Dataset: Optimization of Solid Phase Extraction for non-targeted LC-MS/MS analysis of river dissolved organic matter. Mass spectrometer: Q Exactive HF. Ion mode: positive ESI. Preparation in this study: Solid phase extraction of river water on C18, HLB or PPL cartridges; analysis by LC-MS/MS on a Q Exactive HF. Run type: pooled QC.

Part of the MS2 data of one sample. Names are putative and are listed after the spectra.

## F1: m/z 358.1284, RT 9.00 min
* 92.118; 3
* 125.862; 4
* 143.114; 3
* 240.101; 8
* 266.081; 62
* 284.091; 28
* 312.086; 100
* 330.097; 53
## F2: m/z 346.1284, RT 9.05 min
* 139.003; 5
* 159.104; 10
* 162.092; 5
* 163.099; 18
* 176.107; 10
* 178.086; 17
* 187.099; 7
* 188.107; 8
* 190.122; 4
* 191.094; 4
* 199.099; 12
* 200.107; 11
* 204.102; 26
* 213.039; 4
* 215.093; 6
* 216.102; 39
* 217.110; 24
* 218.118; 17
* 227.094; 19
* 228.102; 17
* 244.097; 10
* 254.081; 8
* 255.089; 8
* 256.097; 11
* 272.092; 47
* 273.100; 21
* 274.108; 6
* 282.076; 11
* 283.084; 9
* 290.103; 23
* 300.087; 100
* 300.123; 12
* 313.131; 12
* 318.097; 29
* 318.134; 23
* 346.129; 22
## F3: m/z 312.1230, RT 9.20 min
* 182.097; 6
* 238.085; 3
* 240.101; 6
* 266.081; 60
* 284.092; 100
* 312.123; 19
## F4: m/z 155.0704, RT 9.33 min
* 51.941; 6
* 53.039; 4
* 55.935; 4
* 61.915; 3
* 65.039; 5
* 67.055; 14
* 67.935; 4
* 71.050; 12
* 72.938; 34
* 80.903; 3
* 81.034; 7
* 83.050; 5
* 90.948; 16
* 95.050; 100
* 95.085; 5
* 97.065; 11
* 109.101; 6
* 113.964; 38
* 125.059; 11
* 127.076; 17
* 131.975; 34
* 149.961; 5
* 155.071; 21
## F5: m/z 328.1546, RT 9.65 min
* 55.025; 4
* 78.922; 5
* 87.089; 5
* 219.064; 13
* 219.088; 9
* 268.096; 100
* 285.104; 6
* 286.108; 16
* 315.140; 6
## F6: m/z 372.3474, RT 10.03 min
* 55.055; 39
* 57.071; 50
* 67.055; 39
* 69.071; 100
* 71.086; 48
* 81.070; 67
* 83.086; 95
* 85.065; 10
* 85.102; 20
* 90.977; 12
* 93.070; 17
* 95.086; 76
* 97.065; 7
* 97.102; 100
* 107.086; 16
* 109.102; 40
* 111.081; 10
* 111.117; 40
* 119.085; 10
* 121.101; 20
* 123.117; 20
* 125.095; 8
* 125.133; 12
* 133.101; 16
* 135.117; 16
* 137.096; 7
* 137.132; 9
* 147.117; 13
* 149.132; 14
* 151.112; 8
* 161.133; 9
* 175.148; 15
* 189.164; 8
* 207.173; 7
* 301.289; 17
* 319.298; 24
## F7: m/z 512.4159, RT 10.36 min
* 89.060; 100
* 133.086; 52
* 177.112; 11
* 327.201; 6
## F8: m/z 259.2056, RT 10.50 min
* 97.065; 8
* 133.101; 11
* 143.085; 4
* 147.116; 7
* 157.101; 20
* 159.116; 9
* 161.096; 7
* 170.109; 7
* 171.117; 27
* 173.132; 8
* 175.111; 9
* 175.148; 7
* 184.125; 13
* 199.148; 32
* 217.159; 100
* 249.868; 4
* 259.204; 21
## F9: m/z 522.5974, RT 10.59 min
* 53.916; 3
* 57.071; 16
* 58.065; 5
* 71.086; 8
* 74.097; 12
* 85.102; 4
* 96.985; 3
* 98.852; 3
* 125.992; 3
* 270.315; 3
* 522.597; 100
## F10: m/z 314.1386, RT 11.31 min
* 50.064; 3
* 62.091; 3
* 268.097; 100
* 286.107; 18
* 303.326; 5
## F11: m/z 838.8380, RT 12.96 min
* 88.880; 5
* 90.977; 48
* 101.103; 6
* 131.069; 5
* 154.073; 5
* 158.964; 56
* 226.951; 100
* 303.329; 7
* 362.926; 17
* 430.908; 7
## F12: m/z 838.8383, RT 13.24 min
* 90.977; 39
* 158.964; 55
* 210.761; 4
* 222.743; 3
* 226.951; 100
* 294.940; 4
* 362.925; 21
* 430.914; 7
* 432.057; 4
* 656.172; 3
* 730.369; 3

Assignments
F1 (358.1284): C19H20NO6+; most likely C19H19NO6 as [M+H]+. No structure assigned. (p = 0.86).
Candidates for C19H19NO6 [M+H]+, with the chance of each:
- CCOC(=O)c1cn2c(cc1=O)-c1cc3c(cc1CC2)OCC(O)CO3 0.10
- other 0.90
Peak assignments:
- m/z 266.081 C16H12NO3+ (loss of C3H8O3)
- m/z 284.091 C16H14NO4+ (loss of C3H6O2)
- m/z 312.086 C17H14NO5+ (loss of C2H6O)
- m/z 330.097 C17H16NO6+ (loss of C2H4)
F2 (346.1284): Composition C18H20NO6+; not identified further. (p = 0.99).
Peak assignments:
- m/z 162.092 C10H12NO+
- m/z 163.099 C10H13NO+•
- m/z 176.107 C11H14NO+
- m/z 178.086 C10H12NO2+
- m/z 188.107 C12H14NO+
- m/z 199.099 C13H13NO+•
- m/z 200.107 C13H14NO+
- m/z 204.102 C12H14NO2+
- m/z 213.039 C9H9O6+
- m/z 216.102 C13H14NO2+
- m/z 217.110 C13H15NO2+•
- m/z 218.118 C13H16NO2+
- m/z 227.094 C14H13NO2+•
- m/z 228.102 C14H14NO2+
- m/z 244.097 C14H14NO3+
- m/z 254.081 C15H12NO3+ (loss of C3H8O3)
- m/z 256.097 C15H14NO3+ (loss of C3H6O3)
- m/z 272.092 C15H14NO4+ (loss of C3H6O2)
- m/z 273.100 C15H15NO4+•
- m/z 274.108 C15H16NO4+ (loss of C3H4O2)
- m/z 282.076 C16H12NO4+ (loss of C2H8O2)
- m/z 290.103 C15H16NO5+ (loss of C3H4O)
- m/z 300.087 C16H14NO5+ (loss of C2H6O)
- m/z 300.123 C17H18NO4+ (loss of CH2O2)
- m/z 318.097 C16H16NO6+ (loss of C2H4)
- m/z 318.134 C17H20NO5+ (loss of CO)
- m/z 346.129 C18H20NO6+ (precursor)
F3 (312.1230): Composition C18H18NO4+; not identified further. (p = 1.00).
Peak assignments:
- m/z 182.097 C13H12N+
- m/z 266.081 C16H12NO3+ (loss of C2H6O)
- m/z 284.092 C16H14NO4+ (loss of C2H4)
- m/z 312.123 C18H18NO4+ (precursor)
F4 (155.0704): Composition C8H11O3+; not identified further. (p = 1.00).
Peak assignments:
- m/z 65.039 C5H5+ (loss of C3H6O3)
- m/z 67.055 C5H7+ (loss of C3H4O3)
- m/z 71.050 C4H7O+ (loss of C4H4O2)
- m/z 81.034 C5H5O+ (loss of C3H6O2)
- m/z 83.050 C5H7O+ (loss of C3H4O2)
- m/z 95.050 C6H7O+ (loss of C2H4O2)
- m/z 97.065 C6H9O+ (loss of C2H2O2)
- m/z 125.059 C7H9O2+ (loss of CH2O)
- m/z 127.076 C7H11O2+ (loss of CO)
- m/z 155.071 C8H11O3+ (precursor)
F5 (328.1546): Composition C19H22NO4+; not identified further.
Candidates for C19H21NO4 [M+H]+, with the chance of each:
- CC(C)OCc1cccc(-c2cc(C(=O)O)c(=O)n(C3CC3)c2)c1 0.10
- other 0.90
Peak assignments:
- m/z 268.096 C16H14NO3+ (loss of C3H8O)
- m/z 286.108 C16H16NO4+ (loss of C3H6)
F6 (372.3474): Composition C22H46NO3+; not identified further. (p = 0.99).
Peak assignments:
- m/z 55.055 C4H7+
- m/z 57.071 C4H9+
- m/z 67.055 C5H7+
- m/z 69.071 C5H9+
- m/z 71.086 C5H11+
- m/z 81.070 C6H9+
- m/z 83.086 C6H11+
- m/z 85.065 C5H9O+
- m/z 85.102 C6H13+
- m/z 93.070 C7H9+
- m/z 95.086 C7H11+
- m/z 97.065 C6H9O+
- m/z 97.102 C7H13+
- m/z 107.086 C8H11+
- m/z 109.102 C8H13+
- m/z 111.081 C7H11O+
- m/z 111.117 C8H15+
- m/z 119.085 C9H11+
- m/z 121.101 C9H13+
- m/z 123.117 C9H15+
- m/z 125.133 C9H17+
- m/z 133.101 C10H13+
- m/z 135.117 C10H15+
- m/z 137.096 C9H13O+
- m/z 147.117 C11H15+
- m/z 149.132 C11H17+
- m/z 151.112 C10H15O+
- m/z 161.133 C12H17+
- m/z 175.148 C13H19+
- m/z 189.164 C14H21+
- m/z 301.289 C22H37+ (loss of H9NO3)
F7 (512.4159): C26H58NO8+; most likely C26H54O8 as [M+NH4]+. No structure assigned.
Candidates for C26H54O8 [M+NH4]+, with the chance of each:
- Dodecylheptaglycol, CCCCCCCCCCCCOCCOCCOCCOCCOCCOCCOCCO 0.30
- CCCCCCCCCCC(C)OCCOCCOCCOCCOCCOCCOCCO (in silico) 0.05
- other 0.65
Peak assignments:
- m/z 89.060 C4H9O2+
- m/z 133.086 C6H13O3+
- m/z 177.112 C8H17O4+
- m/z 327.201 C14H31O8+
F8 (259.2056): Composition C18H27O+; not identified further.
Peak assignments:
- m/z 97.065 C6H9O+
- m/z 133.101 C10H13+
- m/z 143.085 C11H11+
- m/z 147.116 C11H15+
- m/z 157.101 C12H13+
- m/z 159.116 C12H15+
- m/z 161.096 C11H13O+ (loss of C7H14)
- m/z 171.117 C13H15+ (loss of C5H12O)
- m/z 173.132 C13H17+ (loss of C5H10O)
- m/z 175.148 C13H19+ (loss of C5H8O)
- m/z 184.125 C14H16+•
- m/z 199.148 C15H19+ (loss of C3H8O)
- m/z 217.159 C15H21O+ (loss of C3H6)
- m/z 259.204 C18H27O+ (precursor)
F9 (522.5974): Composition C36H76N+; not identified further.
Peak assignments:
- m/z 57.071 C4H9+
- m/z 58.065 C3H8N+
- m/z 71.086 C5H11+
- m/z 74.097 C4H12N+
- m/z 85.102 C6H13+
- m/z 270.315 C18H40N+
- m/z 522.597 C36H76N+ (precursor)
F10 (314.1386): Best structure, with high confidence: Coumarin 314, CCOC(=O)c1cc2cc3c4c(c2oc1=O)CCCN4CCC3 (C18H19NO4, [M+H]+). Likely class: Coumarins and derivatives.
Candidates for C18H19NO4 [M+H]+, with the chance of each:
- Coumarin 314, CCOC(=O)c1cc2cc3c4c(c2oc1=O)CCCN4CCC3 0.93
- other 0.07
Peak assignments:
- m/z 268.097 C16H14NO3+ (loss of C2H6O)
F11 (838.8380): No annotation.
F12 (838.8383): Unknown.
